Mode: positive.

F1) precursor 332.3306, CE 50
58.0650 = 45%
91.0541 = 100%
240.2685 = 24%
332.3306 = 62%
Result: Benzyl-dimethyl-tetradecylammonium, CCCCCCCCCCCCCC[N+](C)(C)Cc1ccccc1 or a close isomer (C23H42N, [M]+). (p = 0.97). Elutes at 3.3 min.
Peaks: m/z 58.0650 C3H8N+ | m/z 91.0541 C7H7+ | m/z 240.2685 C16H34N+ | m/z 332.3306 C23H42N+ precursor
Possible structures for C23H42N [M]+ (probability): 0.97 Benzyl-dimethyl-tetradecylammonium, CCCCCCCCCCCCCC[N+](C)(C)Cc1ccccc1 | 0.03 other

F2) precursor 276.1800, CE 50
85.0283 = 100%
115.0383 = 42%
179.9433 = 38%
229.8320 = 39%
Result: Ion formula C13H26NO5+; adduct and structure open. (p = 0.96). Elutes at 3.3 min.
Peaks: m/z 85.0283 C4H5O2+ | m/z 115.0383 C5H7O3+

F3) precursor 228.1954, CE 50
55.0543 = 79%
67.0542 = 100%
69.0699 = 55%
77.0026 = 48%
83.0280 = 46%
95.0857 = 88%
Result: Ion formula C13H26NO2+; adduct and structure open. (p = 0.96). Elutes at 3.3 min.
Peaks: m/z 55.0543 C4H7+ | m/z 67.0542 C5H7+ | m/z 69.0699 C5H9+ | m/z 95.0857 C7H11+

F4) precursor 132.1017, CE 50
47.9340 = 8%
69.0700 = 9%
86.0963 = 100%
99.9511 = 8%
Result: C6H14NO2+; most likely C6H13NO2 as [M+H]+. No structure assigned. (p = 0.93). Elutes at 3.3 min.
Peaks: m/z 69.0700 C5H9+ | m/z 86.0963 C5H12N+
Possible structures for C6H13NO2 [M+H]+ (probability): 0.37 Leucine, CC(C)CC(N)C(=O)O | 0.08 Isoleucine, CCC(C)C(N)C(=O)O | 0.07 Norleucine, CCCCC(N)C(=O)O | 0.48 other

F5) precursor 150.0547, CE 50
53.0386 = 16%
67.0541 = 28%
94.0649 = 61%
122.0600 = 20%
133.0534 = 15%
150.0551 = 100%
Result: Ion formula C8H8NO2+; adduct and structure open. (p = 1.00). Elutes at 3.3 min.
Peaks: m/z 53.0386 C4H5+ | m/z 67.0541 C5H7+ | m/z 94.0649 C6H8N+ | m/z 122.0600 C7H8NO+ | m/z 150.0551 C8H8NO2+ precursor

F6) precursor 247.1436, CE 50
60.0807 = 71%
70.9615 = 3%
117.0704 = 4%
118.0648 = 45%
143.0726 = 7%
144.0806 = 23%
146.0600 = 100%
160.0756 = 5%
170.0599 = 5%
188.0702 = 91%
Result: Hypaphorine, C14H18N2O2, [M+H]+, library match (level 2). SMILES C[N+](C)(C)C(Cc1c[nH]c2ccccc12)C(=O)[O-]. Elutes at 3.3 min.
Peaks: m/z 60.0807 C3H10N+ protonated trimethylamine | m/z 117.0704 C9H9+ | m/z 118.0648 C8H8N+ from *c1c[nH]c2ccccc12 | m/z 144.0806 C10H10N+ | m/z 146.0600 C9H8NO+ | m/z 160.0756 C10H10NO+ | m/z 170.0599 C11H8NO+ | m/z 188.0702 C11H10NO2+

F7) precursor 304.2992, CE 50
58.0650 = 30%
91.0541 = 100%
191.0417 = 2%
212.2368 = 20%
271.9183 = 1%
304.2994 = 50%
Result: Ion formula C21H38N+; adduct and structure open. Class: Benzene and substituted derivatives. (p = 1.00). Elutes at 3.3 min.
Peaks: m/z 58.0650 C3H8N+ | m/z 91.0541 C7H7+ | m/z 212.2368 C14H30N+ | m/z 304.2994 C21H38N+ precursor

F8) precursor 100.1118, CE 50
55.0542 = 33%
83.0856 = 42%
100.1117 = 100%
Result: Ion formula C6H14N+; adduct and structure open. (p = 1.00). Elutes at 3.3 min.
Peaks: m/z 55.0542 C4H7+ | m/z 83.0856 C6H11+ | m/z 100.1117 C6H14N+ precursor

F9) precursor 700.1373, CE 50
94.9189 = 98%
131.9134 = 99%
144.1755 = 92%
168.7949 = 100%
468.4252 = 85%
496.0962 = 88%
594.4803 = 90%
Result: Unassigned. Elutes at 3.3 min.

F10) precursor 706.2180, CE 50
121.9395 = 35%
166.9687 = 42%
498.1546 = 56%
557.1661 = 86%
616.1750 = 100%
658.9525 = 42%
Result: C33H36F3KN7O3S+ fits the precursor and fragments; [M+K]+ of C33H36F3N7O3S. Structure not assigned. Elutes at 3.3 min.
Peaks: m/z 616.1750 C31H30F3KN5OS+

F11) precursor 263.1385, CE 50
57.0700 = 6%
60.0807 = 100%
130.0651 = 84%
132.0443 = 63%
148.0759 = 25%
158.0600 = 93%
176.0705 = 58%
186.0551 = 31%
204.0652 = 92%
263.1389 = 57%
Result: Ion formula C14H19N2O3+; adduct and structure open. (p = 1.00). Elutes at 3.3 min.
Peaks: m/z 57.0700 C4H9+ | m/z 60.0807 C3H10N+ | m/z 130.0651 C9H8N+ | m/z 132.0443 C8H6NO+ | m/z 148.0759 C9H10NO+ | m/z 158.0600 C10H8NO+ | m/z 176.0705 C10H10NO2+ | m/z 186.0551 C11H8NO2+ | m/z 204.0652 C11H10NO3+ | m/z 263.1389 C14H19N2O3+ precursor
Possible structures for C14H18N2O3 [M]+ (probability): 0.30 C[N+](C)(C)C(Cc1c[nH]c2ccc(O)cc12)C(=O)[O-] | 0.70 other

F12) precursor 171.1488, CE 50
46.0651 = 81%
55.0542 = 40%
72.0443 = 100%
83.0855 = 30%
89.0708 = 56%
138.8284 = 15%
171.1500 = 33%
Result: Best structure, with high confidence: 3-Cyclohexyl-1,1-dimethylurea, CN(C)C(=O)NC1CCCCC1 (C9H18N2O, [M+H]+). (p = 0.92). Elutes at 3.3 min.
Peaks: m/z 46.0651 C2H8N+ | m/z 55.0542 C4H7+ | m/z 72.0443 C3H6NO+ | m/z 83.0855 C6H11+ from *C1CCCCC1 | m/z 89.0708 C3H9N2O+ | m/z 171.1500 C9H19N2O+ precursor
Possible structures for C9H18N2O [M+H]+ (probability): 0.92 3-Cyclohexyl-1,1-dimethylurea, CN(C)C(=O)NC1CCCCC1 | 0.08 other

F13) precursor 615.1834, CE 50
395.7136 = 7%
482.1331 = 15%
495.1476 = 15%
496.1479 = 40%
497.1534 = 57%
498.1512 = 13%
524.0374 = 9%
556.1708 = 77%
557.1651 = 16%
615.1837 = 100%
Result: No annotation. Elutes at 3.3 min.

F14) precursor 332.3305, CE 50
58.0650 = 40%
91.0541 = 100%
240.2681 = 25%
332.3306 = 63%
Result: Benzyl-dimethyl-tetradecylammonium, CCCCCCCCCCCCCC[N+](C)(C)Cc1ccccc1 or a close isomer (C23H42N, [M]+). (p = 0.97). Elutes at 3.3 min.
Peaks: m/z 58.0650 C3H8N+ | m/z 91.0541 C7H7+ | m/z 240.2681 C16H34N+ | m/z 332.3306 C23H42N+ precursor
Possible structures for C23H42N [M]+ (probability): 0.97 Benzyl-dimethyl-tetradecylammonium, CCCCCCCCCCCCCC[N+](C)(C)Cc1ccccc1 | 0.03 other

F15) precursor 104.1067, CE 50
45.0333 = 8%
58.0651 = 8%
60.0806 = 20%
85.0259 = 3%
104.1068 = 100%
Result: Ion formula C5H14NO+; adduct and structure open. (p = 1.00). Elutes at 3.4 min.
Peaks: m/z 45.0333 C2H5O+ | m/z 58.0651 C3H8N+ | m/z 60.0806 C3H10N+ | m/z 104.1068 C5H14NO+ precursor

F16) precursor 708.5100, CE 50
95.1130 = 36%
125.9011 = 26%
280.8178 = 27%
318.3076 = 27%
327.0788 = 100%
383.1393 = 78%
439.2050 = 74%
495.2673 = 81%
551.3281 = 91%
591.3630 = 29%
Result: No annotation. Elutes at 3.4 min.

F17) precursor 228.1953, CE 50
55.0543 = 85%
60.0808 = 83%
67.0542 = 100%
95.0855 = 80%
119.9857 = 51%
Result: Ion formula C13H26NO2+; adduct and structure open. (p = 0.99). Elutes at 3.4 min.
Peaks: m/z 55.0543 C4H7+ | m/z 60.0808 C3H10N+ | m/z 67.0542 C5H7+ | m/z 95.0855 C7H11+

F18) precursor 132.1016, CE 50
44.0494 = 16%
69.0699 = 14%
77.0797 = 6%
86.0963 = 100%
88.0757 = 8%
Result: C6H14NO2+; most likely C6H13NO2 as [M+H]+. No structure assigned. Class: Carboxylic acids and derivatives. (p = 0.84). Elutes at 3.4 min.
Peaks: m/z 44.0494 C2H6N+ | m/z 69.0699 C5H9+ | m/z 86.0963 C5H12N+ | m/z 88.0757 C4H10NO+
Possible structures for C6H13NO2 [M+H]+ (probability): 0.30 Isoleucine, CCC(C)C(N)C(=O)O | 0.06 Leucine, CC(C)CC(N)C(=O)O | 0.64 other

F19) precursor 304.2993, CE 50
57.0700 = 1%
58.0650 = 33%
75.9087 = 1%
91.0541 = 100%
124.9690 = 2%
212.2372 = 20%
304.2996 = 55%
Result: Ion formula C21H38N+; adduct and structure open. (p = 1.00). Elutes at 3.4 min.
Peaks: m/z 58.0650 C3H8N+ | m/z 91.0541 C7H7+ | m/z 212.2372 C14H30N+ | m/z 304.2996 C21H38N+ precursor

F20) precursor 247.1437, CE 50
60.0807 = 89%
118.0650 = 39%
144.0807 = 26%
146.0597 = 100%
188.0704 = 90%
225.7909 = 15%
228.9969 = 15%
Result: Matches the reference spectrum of Hypaphorine. Formula C14H18N2O2, ion [M+H]+, structure C[N+](C)(C)C(Cc1c[nH]c2ccccc12)C(=O)[O-]. Elutes at 3.4 min.
Peaks: m/z 60.0807 C3H10N+ protonated trimethylamine | m/z 118.0650 C8H8N+ from *c1c[nH]c2ccccc12 | m/z 144.0807 C10H10N+ | m/z 146.0597 C9H8NO+ | m/z 188.0704 C11H10NO2+

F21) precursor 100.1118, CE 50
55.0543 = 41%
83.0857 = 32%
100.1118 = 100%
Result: Ion formula C6H14N+; adduct and structure open. (p = 1.00). Elutes at 3.4 min.
Peaks: m/z 55.0543 C4H7+ | m/z 83.0857 C6H11+ | m/z 100.1118 C6H14N+ precursor

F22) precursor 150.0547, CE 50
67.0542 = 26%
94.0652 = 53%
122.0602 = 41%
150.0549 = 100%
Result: Ion formula C8H8NO2+; adduct and structure open. (p = 1.00). Elutes at 3.4 min.
Peaks: m/z 67.0542 C5H7+ | m/z 94.0652 C6H8N+ | m/z 122.0602 C7H8NO+ | m/z 150.0549 C8H8NO2+ precursor
Possible structures for C8H9NO3 [M+H-H2O]+ (probability): 0.33 Pyridoxal, Cc1ncc(CO)c(C=O)c1O | 0.67 other

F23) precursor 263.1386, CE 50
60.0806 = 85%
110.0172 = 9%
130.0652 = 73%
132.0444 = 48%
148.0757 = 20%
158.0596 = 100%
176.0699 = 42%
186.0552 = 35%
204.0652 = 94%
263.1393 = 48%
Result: Ion formula C14H19N2O3+; adduct and structure open. (p = 1.00). Elutes at 3.4 min.
Peaks: m/z 60.0806 C3H10N+ | m/z 130.0652 C9H8N+ | m/z 132.0444 C8H6NO+ | m/z 148.0757 C9H10NO+ | m/z 158.0596 C10H8NO+ | m/z 176.0699 C10H10NO2+ | m/z 186.0552 C11H8NO2+ | m/z 204.0652 C11H10NO3+ | m/z 263.1393 C14H19N2O3+ precursor
Possible structures for C14H18N2O3 [M]+ (probability): 0.30 C[N+](C)(C)C(Cc1c[nH]c2ccc(O)cc12)C(=O)[O-] | 0.70 other

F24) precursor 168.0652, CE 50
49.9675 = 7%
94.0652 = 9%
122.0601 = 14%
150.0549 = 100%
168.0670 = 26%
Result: C8H10NO3+; most likely C8H9NO3 as [M+H]+. No structure assigned. (p = 1.00). Elutes at 3.4 min.
Peaks: m/z 94.0652 C6H8N+ | m/z 122.0601 C7H8NO+ | m/z 150.0549 C8H8NO2+ | m/z 168.0670 C8H10NO3+ precursor
Possible structures for C8H9NO3 [M+H]+ (probability): 0.15 Pyridoxal, Cc1ncc(CO)c(C=O)c1O | 0.85 other

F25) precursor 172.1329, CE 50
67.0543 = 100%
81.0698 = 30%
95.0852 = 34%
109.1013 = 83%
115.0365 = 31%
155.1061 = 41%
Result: Ion formula C9H18NO2+; adduct and structure open. (p = 1.00). Elutes at 3.4 min.
Peaks: m/z 67.0543 C5H7+ | m/z 81.0698 C6H9+ | m/z 95.0852 C7H11+ | m/z 109.1013 C8H13+ | m/z 155.1061 C9H15O2+

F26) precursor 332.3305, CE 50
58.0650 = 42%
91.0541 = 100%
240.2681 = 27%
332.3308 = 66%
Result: Benzyl-dimethyl-tetradecylammonium, CCCCCCCCCCCCCC[N+](C)(C)Cc1ccccc1 or a close isomer (C23H42N, [M]+). (p = 0.97). Elutes at 3.4 min.
Peaks: m/z 58.0650 C3H8N+ | m/z 91.0541 C7H7+ | m/z 240.2681 C16H34N+ | m/z 332.3308 C23H42N+ precursor
Possible structures for C23H42N [M]+ (probability): 0.97 Benzyl-dimethyl-tetradecylammonium, CCCCCCCCCCCCCC[N+](C)(C)Cc1ccccc1 | 0.03 other

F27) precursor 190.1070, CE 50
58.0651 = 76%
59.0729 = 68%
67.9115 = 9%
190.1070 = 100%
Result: Ion formula C8H16NO4+; adduct and structure open. (p = 0.99). Elutes at 3.4 min.
Peaks: m/z 58.0651 C3H8N+ | m/z 190.1070 C8H16NO4+ precursor

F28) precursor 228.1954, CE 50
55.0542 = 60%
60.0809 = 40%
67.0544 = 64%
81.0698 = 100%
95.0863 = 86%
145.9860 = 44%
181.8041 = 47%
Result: Ion formula C13H26NO2+; adduct and structure open. (p = 1.00). Elutes at 3.4 min.
Peaks: m/z 55.0542 C4H7+ | m/z 60.0809 C3H10N+ | m/z 67.0544 C5H7+ | m/z 81.0698 C6H9+ | m/z 95.0863 C7H11+

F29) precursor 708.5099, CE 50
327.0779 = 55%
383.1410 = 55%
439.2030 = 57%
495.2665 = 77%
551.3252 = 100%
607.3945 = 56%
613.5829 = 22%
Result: No annotation. Elutes at 3.4 min.

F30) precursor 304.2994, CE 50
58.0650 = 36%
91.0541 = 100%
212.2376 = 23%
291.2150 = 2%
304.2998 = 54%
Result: Benzododecinium, CCCCCCCCCCCC[N+](C)(C)Cc1ccccc1 or a close isomer (C21H38N, [M]+). (p = 0.97). Elutes at 3.5 min.
Peaks: m/z 58.0650 C3H8N+ | m/z 91.0541 C7H7+ | m/z 212.2376 C14H30N+ | m/z 304.2998 C21H38N+ precursor
Possible structures for C21H38N [M]+ (probability): 0.97 Benzododecinium, CCCCCCCCCCCC[N+](C)(C)Cc1ccccc1 | 0.03 other

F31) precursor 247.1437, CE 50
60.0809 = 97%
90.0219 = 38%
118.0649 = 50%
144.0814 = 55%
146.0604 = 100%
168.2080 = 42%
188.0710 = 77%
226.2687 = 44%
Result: Ion formula C14H19N2O2+; adduct and structure open. (p = 1.00). Elutes at 3.5 min.
Peaks: m/z 60.0809 C3H10N+ | m/z 118.0649 C8H8N+ | m/z 144.0814 C10H10N+ | m/z 146.0604 C9H8NO+ | m/z 188.0710 C11H10NO2+

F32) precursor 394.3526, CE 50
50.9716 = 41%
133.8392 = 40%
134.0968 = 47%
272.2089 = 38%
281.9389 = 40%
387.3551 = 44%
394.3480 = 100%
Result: No confident match or formula. Elutes at 3.5 min.

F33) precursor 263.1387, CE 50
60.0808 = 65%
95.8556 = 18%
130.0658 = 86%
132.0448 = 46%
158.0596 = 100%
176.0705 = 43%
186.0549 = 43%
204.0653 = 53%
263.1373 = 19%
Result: Ion formula C14H19N2O3+; adduct and structure open. (p = 1.00). Elutes at 3.5 min.
Peaks: m/z 60.0808 C3H10N+ | m/z 130.0658 C9H8N+ | m/z 132.0448 C8H6NO+ | m/z 158.0596 C10H8NO+ | m/z 176.0705 C10H10NO2+ | m/z 186.0549 C11H8NO2+ | m/z 204.0653 C11H10NO3+ | m/z 263.1373 C14H19N2O3+ precursor
Possible structures for C14H18N2O3 [M]+ (probability): 0.30 C[N+](C)(C)C(Cc1c[nH]c2ccc(O)cc12)C(=O)[O-] | 0.70 other

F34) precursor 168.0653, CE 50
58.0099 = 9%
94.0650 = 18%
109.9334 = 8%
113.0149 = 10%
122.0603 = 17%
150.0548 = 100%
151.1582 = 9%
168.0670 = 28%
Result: C8H10NO3+; most likely C8H9NO3 as [M+H]+. No structure assigned. (p = 0.97). Elutes at 3.5 min.
Peaks: m/z 94.0650 C6H8N+ | m/z 122.0603 C7H8NO+ | m/z 150.0548 C8H8NO2+ | m/z 168.0670 C8H10NO3+ precursor
Possible structures for C8H9NO3 [M+H]+ (probability): 0.15 Pyridoxal, Cc1ncc(CO)c(C=O)c1O | 0.85 other

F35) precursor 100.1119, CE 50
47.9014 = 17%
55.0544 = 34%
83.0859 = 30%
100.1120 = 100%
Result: Ion formula C6H14N+; adduct and structure open. (p = 1.00). Elutes at 3.5 min.
Peaks: m/z 55.0544 C4H7+ | m/z 83.0859 C6H11+ | m/z 100.1120 C6H14N+ precursor

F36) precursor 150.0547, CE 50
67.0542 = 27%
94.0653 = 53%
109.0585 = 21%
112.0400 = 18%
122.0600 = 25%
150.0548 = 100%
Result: C8H8NO2+; most likely C8H7NO2 as [M+H]+. No structure assigned. (p = 0.90). Elutes at 3.5 min.
Peaks: m/z 67.0542 C5H7+ | m/z 94.0653 C6H8N+ | m/z 112.0400 C5H6NO2+ | m/z 122.0600 C7H8NO+ | m/z 150.0548 C8H8NO2+ precursor
Possible structures for C8H9NO3 [M+H-H2O]+ (probability): 0.14 Pyridoxal, Cc1ncc(CO)c(C=O)c1O | 0.86 other

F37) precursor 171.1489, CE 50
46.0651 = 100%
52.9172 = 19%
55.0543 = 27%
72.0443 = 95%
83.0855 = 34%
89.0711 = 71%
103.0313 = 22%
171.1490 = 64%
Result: Best structure, with high confidence: 3-Cyclohexyl-1,1-dimethylurea, CN(C)C(=O)NC1CCCCC1 (C9H18N2O, [M+H]+). Class: Organic carbonic acids and derivatives. (p = 0.92). Elutes at 3.5 min.
Peaks: m/z 46.0651 C2H8N+ | m/z 55.0543 C4H7+ | m/z 72.0443 C3H6NO+ | m/z 83.0855 C6H11+ from *C1CCCCC1 | m/z 89.0711 C3H9N2O+ | m/z 171.1490 C9H19N2O+ precursor
Possible structures for C9H18N2O [M+H]+ (probability): 0.92 3-Cyclohexyl-1,1-dimethylurea, CN(C)C(=O)NC1CCCCC1 | 0.08 other

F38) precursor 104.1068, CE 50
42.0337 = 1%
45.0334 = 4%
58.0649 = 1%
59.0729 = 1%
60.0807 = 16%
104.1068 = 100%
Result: Best structure, with high confidence: Choline, C[N+](C)(C)CCO (C5H14NO, [M]+). (p = 0.94). Elutes at 3.5 min.
Peaks: m/z 42.0337 C2H4N+ | m/z 45.0334 C2H5O+ | m/z 58.0649 C3H8N+ dimethyliminium | m/z 60.0807 C3H10N+ protonated trimethylamine | m/z 104.1068 C5H14NO+ precursor
Possible structures for C5H14NO [M]+ (probability): 0.94 Choline, C[N+](C)(C)CCO | 0.06 other

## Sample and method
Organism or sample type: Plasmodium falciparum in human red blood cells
Instrument: Thermo Orbitrap Exploris 240
Sample: time: 8 h; health: infected; strain: PfD7-GFP; treatment: vehicle (DMSO); material: red blood cells; chromatography: HILIC; Atlantis Premier BEH Z-HILIC (100 x 2.1mm, 1.7um)
Study: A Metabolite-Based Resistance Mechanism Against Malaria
